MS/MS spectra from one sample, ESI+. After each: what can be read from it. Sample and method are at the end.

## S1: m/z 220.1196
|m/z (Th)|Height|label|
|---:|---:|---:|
|85.065|13.54|C5H9O+|
|90.948|4.44||
|125.961|3.84||
|128.071|3.89||
|132.066|13.62||
|136.062|84.13|C5H6N5+|
|146.060|8.87||
|149.961|3.59||
|192.065|4.62||
|220.119|100.00|precursor|
C10H14N5O+; most likely C10H13N5O as [M+H]+. No structure assigned. (p = 0.92). RT 225 s.
Structure candidates for C10H13N5O [M+H]+, most likely first: 0.10 Zeatin, CC(=CCNc1nc[nH]c2ncnc1-2)CO; 0.04 5-(7H-purin-6-ylamino)pentan-2-one, CC(=O)CCCNc1ncnc2nc[nH]c12; 0.86 something else

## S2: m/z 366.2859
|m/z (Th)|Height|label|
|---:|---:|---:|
|72.081|11.76|C4H10N+|
|81.070|15.94|C6H9+|
|93.070|11.51|C7H9+|
|95.086|14.23|C7H11+|
|120.081|12.61|C8H10N+|
|294.242|12.08|C18H32NO2+|
|312.253|20.57|C18H34NO3+|
|330.264|40.72|C18H36NO4+|
|348.275|59.47|C18H38NO5+|
|366.286|100.00|precursor|
C18H40NO6+; most likely C18H39NO6 as [M+H]+. No structure assigned. (p = 0.75). RT 465 s.

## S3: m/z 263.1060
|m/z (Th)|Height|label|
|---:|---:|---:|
|76.022|20.87|C2H6NS+|
|85.065|18.69|C5H9O+|
|116.017|8.56|C4H6NOS+|
|117.037|100.00|C5H9OS+|
|130.050|7.61|C5H8NO3+|
|142.069|5.82|C7H12NS+|
|144.012|5.28|C5H6NO2S+|
|162.022|21.70|C5H8NO3S+|
|179.049|11.98|C5H11N2O3S+|
|245.096|38.72|C10H17N2O3S+|
C10H19N2O4S+; most likely C10H18N2O4S as [M+H]+. No structure assigned. Likely class: Carboxylic acids and derivatives. (p = 0.96). RT 232 s.

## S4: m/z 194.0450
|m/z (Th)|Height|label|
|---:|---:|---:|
|105.070|16.37||
|135.044|36.94|C8H7O2+|
|136.039|15.04|C7H6NO2+|
|151.027|83.45|C7H5NO3+•|
|164.034|33.33|C8H6NO3+|
|166.050|100.00|C8H8NO3+|
|169.037|39.82|C7H7NO4+•|
|176.034|8.28|C9H6NO3+|
|179.022|42.55|C8H5NO4+•|
|194.045|50.83|precursor|
Ion formula C9H8NO4+; adduct and structure open. (p = 1.00). RT 464 s.

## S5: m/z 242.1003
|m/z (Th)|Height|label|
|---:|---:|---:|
|81.034|4.27|C5H5O+|
|111.044|2.02|C6H7O2+|
|112.037|7.21|C3H7NNaO2+|
|124.076|1.46|C7H10NO+|
|129.102|1.56||
|140.070|1.52|C7H10NO2+|
|153.053|8.00|C6H10NaO3+|
|224.090|11.95|C9H15NNaO4+|
|236.989|1.46||
|242.100|100.00|precursor|
pantothenic acid, CC(C)(CO)C(O)C(=O)NCCC(=O)O; C9H17NO5, [M+Na]+. No standard was run. Likely class: Organooxygen compounds. (p = 0.91). RT 397 s.
Structure candidates for C9H17NO5 [M+Na]+, most likely first: 0.91 pantothenic acid, CC(C)(CO)C(O)C(=O)NCCC(=O)O; 0.09 something else

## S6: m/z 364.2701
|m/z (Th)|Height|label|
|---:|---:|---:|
|70.066|19.56|C4H8N+|
|81.070|15.65|C6H9+|
|91.054|8.08|C7H7+|
|116.071|35.45|C5H10NO2+|
|120.081|26.86|C8H10N+|
|176.107|16.25|C11H14NO+|
|221.129|10.46||
|310.238|9.70|C18H32NO3+|
|328.248|20.03|C18H34NO4+|
|346.260|100.00|C18H36NO5+|
C18H38NO6+; most likely C18H37NO6 as [M+H]+. No structure assigned. (p = 0.95). RT 460 s.

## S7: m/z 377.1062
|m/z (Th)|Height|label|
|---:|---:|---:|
|129.052|3.24|C4H10NaO3+|
|185.042|0.59||
|227.053|0.90||
|291.105|15.11|C10H20NaO8+|
|315.104|2.77||
|333.116|57.71|C12H22NaO9+|
|377.105|100.00|precursor|
C13H22NaO11+; most likely C13H22O11 as [M+Na]+. No structure assigned. (p = 0.96). RT 291 s.

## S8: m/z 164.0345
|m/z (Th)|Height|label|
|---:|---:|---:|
|81.034|6.93|C5H5O+|
|108.045|6.26|C6H6NO+|
|109.029|5.00|C6H5O2+|
|111.044|2.27||
|118.037|1.98||
|127.039|4.58||
|136.039|100.00|C7H6NO2+|
|136.076|10.94||
|146.032|2.59||
|164.033|18.96|precursor|
Ion formula C8H6NO3+; adduct and structure open. (p = 0.99). RT 441 s.
Structure candidates for C8H5NO3 [M+H]+, most likely first: 0.12 6-hydroxy-1,3-benzoxazole-2-carbaldehyde, O=Cc1nc2ccc(O)cc2o1; 0.12 5-hydroxy-1,3-benzoxazole-2-carbaldehyde, O=Cc1nc2cc(O)ccc2o1; 0.76 something else

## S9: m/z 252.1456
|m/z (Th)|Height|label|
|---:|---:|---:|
|81.070|5.43|C6H9+|
|84.081|1.56||
|102.091|5.72|C5H12NO+|
|104.107|2.40||
|120.058|4.83||
|123.117|3.94||
|136.062|100.00|C5H6N5+|
|202.108|1.46||
|234.135|22.77|C11H16N5O+|
|252.145|60.79|precursor|
C11H18N5O2+; most likely C11H17N5O2 as [M+H]+. No structure assigned. (p = 0.86). RT 462 s.

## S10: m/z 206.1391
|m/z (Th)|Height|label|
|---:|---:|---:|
|74.024|12.07|C2H4NO2+|
|76.076|100.00|C3H10NO+|
|95.049|9.14|C6H7O+|
|102.055|23.89|C4H8NO2+|
|103.076|6.96|C5H11O2+|
|170.118|17.43|C9H16NO2+|
|172.953|11.14||
|188.129|33.25|C9H18NO3+|
|200.984|13.10||
|206.139|58.40|precursor|
[M+H]+ of C9H19NO4. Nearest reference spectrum Dexpanthenol, CC(C)(CO)C(O)C(=O)NCCCO; the fit is partial, so an isomer is as likely. Belongs to Fatty Acyls. RT 429 s.

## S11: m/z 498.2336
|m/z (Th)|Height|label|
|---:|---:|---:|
|70.066|30.59||
|123.044|20.08|C7H7O2+|
|140.047|47.56|C7H8O3+•|
|141.055|24.87|C7H9O3+|
|149.060|18.51|C9H9O2+|
|155.071|100.00|C8H11O3+|
|177.055|18.35|C10H9O3+|
|195.065|27.69|C10H11O4+|
|209.081|36.87|C11H13O4+|
|227.092|38.28|C11H15O5+|
Ion formula C24H36NO10+; adduct and structure open. (p = 0.99). RT 465 s.

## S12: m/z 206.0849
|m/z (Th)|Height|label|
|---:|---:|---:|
|74.024|13.32|C2H4NO2+|
|85.065|21.69|C5H9O+|
|114.092|12.18|C6H12NO+|
|117.037|100.00|C5H9OS+|
|122.027|20.47|C3H8NO2S+|
|124.076|7.42|C7H10NO+|
|136.062|12.74||
|142.087|13.50|C7H12NO2+|
|160.097|14.18|C7H14NO3+|
|188.092|6.53||
C8H16NO3S+; most likely C8H15NO3S as [M+H]+. No structure assigned. (p = 0.84). RT 219 s.
Structure candidates for C8H15NO3S [M+H]+, most likely first: 0.20 CCC(=O)CCSCC(N)C(=O)O (in silico); 0.80 something else

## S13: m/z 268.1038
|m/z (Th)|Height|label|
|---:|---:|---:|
|116.071|5.72|C5H10NO2+|
|120.066|8.31|C4H10NO3+|
|120.081|4.24|C8H10N+|
|136.062|64.01|C5H6N5+|
|152.057|100.00|C5H6N5O+|
|153.041|6.93|C5H5N4O2+|
|188.924|3.73||
|206.118|11.18||
|222.094|5.09||
|268.100|13.65||
C10H14N5O4+; most likely C10H13N5O4 as [M+H]+. No structure assigned. (p = 0.97). RT 253 s.
Structure candidates for C10H13N5O4 [M+H]+, most likely first: 0.10 2'-Deoxyguanosine, N=c1nc(O)c2ncn(C3CC(O)C(CO)O3)c2[nH]1; 0.04 Nc1nc(=O)c2ncn(C3OC(CO)CC3O)c2[nH]1; 0.86 something else

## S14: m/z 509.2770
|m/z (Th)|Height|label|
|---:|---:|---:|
|70.066|4.38|C4H8N+|
|84.081|14.31|C5H10N+|
|112.112|46.51|C7H14N+|
|129.139|39.84|C7H17N2+|
|265.050|6.63|C16H9O4+|
|307.060|12.39|C18H11O5+|
|364.119|29.20|C21H18NO5+|
|435.192|12.00|C25H27N2O5+|
|492.249|7.09|C28H34N3O5+|
|509.277|100.00|precursor|
C28H37N4O5+; most likely C28H36N4O5 as [M+H]+. No structure assigned. (p = 0.97). RT 448 s.

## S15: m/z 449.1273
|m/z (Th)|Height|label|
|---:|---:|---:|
|70.065|3.20||
|72.081|1.51||
|84.081|2.05||
|86.097|2.28||
|150.078|4.27||
|201.124|1.49||
|227.053|73.54|C8H12NaO6+|
|245.063|75.29|C8H14NaO7+|
|431.154|3.46||
|449.127|100.00|precursor|
C16H26NaO13+; most likely C16H26O13 as [M+Na]+. No structure assigned. (p = 0.91). RT 450 s.
Structure candidates for C16H26O13 [M+Na]+, most likely first: 0.15 CC(=O)OCC1OC(OC2(CO)OC(CO)C(O)C2OC(C)=O)C(O)C(O)C1O; 0.10 CC(=O)OCC1OC(OC2(CO)OC(CO)C(OC(C)=O)C2O)C(O)C(O)C1O; 0.04 6',6''-diacetyl-beta-sophorose, CC(=O)OCC1OC(OC2C(O)OC(COC(C)=O)C(O)C2O)C(O)C(O)C1O; 0.04 CC(=O)OCC1OC(CO)(OC2OC(CO)C(O)C(OC(C)=O)C2O)C(O)C1O; 0.67 something else

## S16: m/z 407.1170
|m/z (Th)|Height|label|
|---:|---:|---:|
|130.066|0.61||
|159.063|5.74|C5H12NaO4+|
|187.058|1.57||
|227.053|0.68||
|303.105|0.70||
|321.116|15.14|C11H22NaO9+|
|345.117|1.50||
|363.127|59.77|C13H24NaO10+|
|407.117|100.00|precursor|
C14H24NaO12+; most likely C14H24O12 as [M+Na]+. No structure assigned. (p = 0.99). RT 260 s.

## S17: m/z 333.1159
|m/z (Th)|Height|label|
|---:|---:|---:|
|85.029|1.07||
|86.097|1.01||
|143.056|1.42||
|153.053|1.48||
|171.063|21.18|C6H12NaO4+|
|185.043|5.48|C6H10NaO5+|
|203.053|6.68|C6H12NaO6+|
|271.117|1.06||
|287.110|39.70|C11H20NaO7+|
|333.116|100.00|precursor|
C12H22NaO9+; most likely C12H22O9 as [M+Na]+. No structure assigned. (p = 0.97). RT 419 s.

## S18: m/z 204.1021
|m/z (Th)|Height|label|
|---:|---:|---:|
|84.045|8.36|C4H6NO+|
|85.029|3.12||
|96.044|3.85||
|97.029|3.56||
|114.055|5.96|C5H8NO2+|
|119.049|5.37|C8H7O+|
|126.055|6.48|C6H8NO2+|
|144.066|1.77||
|147.044|100.00|C9H7O2+|
|204.102|59.28|precursor|
Ion formula C12H14NO2+; adduct and structure open. (p = 0.99). RT 322 s.

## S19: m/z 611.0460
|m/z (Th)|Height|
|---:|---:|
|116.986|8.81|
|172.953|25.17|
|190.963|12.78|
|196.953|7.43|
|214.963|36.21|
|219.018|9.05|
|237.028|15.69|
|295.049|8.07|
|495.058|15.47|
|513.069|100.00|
Not annotated. RT 248 s.

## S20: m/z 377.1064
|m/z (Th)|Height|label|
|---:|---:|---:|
|129.052|5.30|C4H10NaO3+|
|186.968|4.00||
|204.064|3.53||
|215.090|2.71||
|264.972|4.55||
|282.983|3.62||
|291.105|15.92|C10H20NaO8+|
|315.105|2.91|C12H20NaO8+|
|333.116|71.88|C12H22NaO9+|
|377.106|100.00|precursor|
C13H22NaO11+; most likely C13H22O11 as [M+Na]+. No structure assigned. (p = 0.94). RT 328 s.

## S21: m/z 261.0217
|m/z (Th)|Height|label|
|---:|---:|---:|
|84.045|2.59||
|86.097|3.16||
|129.016|6.43|C3H6NaO4+|
|141.017|1.55||
|155.032|3.85||
|157.048|2.21||
|201.001|3.56||
|243.011|98.73|C7H8NaO8+|
|243.048|15.53||
|261.022|100.00|precursor|
C7H10NaO9+; most likely C7H10O9 as [M+Na]+. No structure assigned. (p = 0.92). RT 185 s.

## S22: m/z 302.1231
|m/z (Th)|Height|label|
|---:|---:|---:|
|85.029|44.92|C4H5O2+|
|95.049|41.99|C6H7O+|
|97.029|38.99|C5H5O2+|
|112.076|33.15|C6H10NO+|
|140.071|100.00|C7H10NO2+|
|151.039|21.72|C8H7O3+|
|179.070|12.13|C10H11O3+|
|182.081|66.16|C9H12NO3+|
|206.081|14.31|C11H12NO3+|
|248.092|10.71|C13H14NO4+|
Ion formula C13H20NO7+; adduct and structure open. (p = 1.00). RT 463 s.

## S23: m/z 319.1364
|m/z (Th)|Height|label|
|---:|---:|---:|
|71.050|2.61|C4H7O+|
|85.028|1.29|C4H5O2+|
|127.039|1.55|C6H7O3+|
|157.047|12.23|C5H10NaO4+|
|157.084|2.42|C6H14NaO3+|
|185.042|2.28|C6H10NaO5+|
|203.053|3.31|C6H12NaO6+|
|234.990|3.16||
|273.094|10.43|C10H18NaO7+|
|319.137|100.00|precursor|
C12H24NaO8+; most likely C12H24O8 as [M+Na]+. No structure assigned. (p = 0.90). RT 288 s.

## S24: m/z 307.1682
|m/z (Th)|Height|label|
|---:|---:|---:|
|81.070|4.12|C6H9+|
|84.045|21.51|C4H6NO+|
|84.081|100.00|C5H10N+|
|86.060|6.71|C4H8NO+|
|86.097|4.47|C5H12N+|
|141.139|6.55|C8H17N2+|
|169.134|12.18|C9H17N2O+|
|215.140|55.13|C10H19N2O3+|
|243.171|67.92|C12H23N2O3+|
|307.167|29.17|precursor|
Ion C13H27N2O4S+; neutral C13H26N2O4S, RDBE 2; structure open. RT 386 s.

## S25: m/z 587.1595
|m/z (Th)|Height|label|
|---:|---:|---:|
|232.071|7.65||
|233.079|13.99|C11H14NaO4+|
|309.094|2.68||
|363.105|4.57|C16H20NaO8+|
|379.101|2.76||
|381.115|12.23|C16H22NaO9+|
|395.132|52.73|C17H24NaO9+|
|525.160|24.76|C22H30NaO13+|
|543.169|100.00|C22H32NaO14+|
|587.159|89.94|precursor|
C23H32NaO16+; most likely C23H32O16 as [M+Na]+. No structure assigned. (p = 0.93). RT 269 s.

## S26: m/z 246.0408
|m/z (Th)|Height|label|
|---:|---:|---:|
|70.066|10.93|C4H8N+|
|84.045|11.74|C4H6NO+|
|84.081|9.95|C5H10N+|
|86.097|14.81|C5H12N+|
|108.042|76.90|C4H7NNaO+|
|157.017|35.03|C3H9O5S+|
|158.025|100.00|C4H9NNaO2S+|
|160.988|79.69|C3H6NaO4S+|
|228.123|15.27||
|246.041|92.24|precursor|
C7H13NNaO5S+; most likely C7H13NO5S as [M+Na]+. No structure assigned. (p = 0.99). RT 187 s.

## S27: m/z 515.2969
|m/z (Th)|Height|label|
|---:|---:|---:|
|70.066|6.19|C4H8N+|
|84.081|100.00|C5H10N+|
|85.029|8.76|C4H5O2+|
|97.028|5.04|C5H5O2+|
|127.123|75.54|C7H15N2+|
|217.123|6.35|C14H17O2+|
|243.138|9.86|C16H19O2+|
|317.223|5.65|C19H29N2O2+|
|497.286|28.66|C25H41N2O8+|
|515.296|17.79|precursor|
Ion formula probably C25H43N2O9+. (p = 0.51). RT 439 s.

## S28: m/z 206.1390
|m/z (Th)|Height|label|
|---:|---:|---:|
|74.024|11.99|C2H4NO2+|
|76.076|100.00|C3H10NO+|
|81.034|4.92||
|85.065|6.67|C5H9O+|
|95.049|8.33|C6H7O+|
|102.055|26.64|C4H8NO2+ from *C(=O)NCCCO|
|103.076|6.04|C5H11O2+ from *C(O)C(C)(C)CO|
|170.118|16.98|C9H16NO2+|
|188.129|32.79|C9H18NO3+|
|206.139|54.39|precursor|
Level 2: Dexpanthenol | C9H19NO4 | [M+H]+ | OC(C(=O)NCCCO)C(C)(C)CO. Compound class: Fatty Acyls. RT 366 s.

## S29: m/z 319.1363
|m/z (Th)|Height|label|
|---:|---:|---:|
|85.028|4.08|C4H5O2+|
|93.055|2.23|C3H9O3+|
|97.029|2.50|C5H5O2+|
|139.037|1.97||
|157.047|55.01|C5H10NaO4+|
|185.042|11.25|C6H10NaO5+|
|203.053|16.30|C6H12NaO6+|
|257.099|2.10||
|273.094|26.22|C10H18NaO7+|
|319.137|100.00|precursor|
C12H24NaO8+; most likely C12H24O8 as [M+Na]+. No structure assigned. (p = 0.93). RT 313 s.

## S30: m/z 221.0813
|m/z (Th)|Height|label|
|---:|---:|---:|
|107.049|78.22|C7H7O+|
|131.086|36.69|C10H11+|
|133.065|67.09|C9H9O+|
|144.057|30.08|C10H8O+•|
|147.081|74.71|C10H11O+|
|157.065|40.21|C11H9O+|
|159.081|36.52|C11H11O+|
|161.060|19.56|C10H9O2+|
|175.075|26.29|C11H11O2+|
|221.081|100.00|precursor|
Ion formula C12H13O4+; adduct and structure open. (p = 1.00). RT 439 s.

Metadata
Species named by the depositors: Solanum lycopersicum
Mass spectrometer: Q Exactive
Sample metadata: method: Scherzo column, positive ESI, Q Exactive; extract: methanol-water (1:1); material: soil
Project: Tomato Endophyte Positive Mode
MassIVE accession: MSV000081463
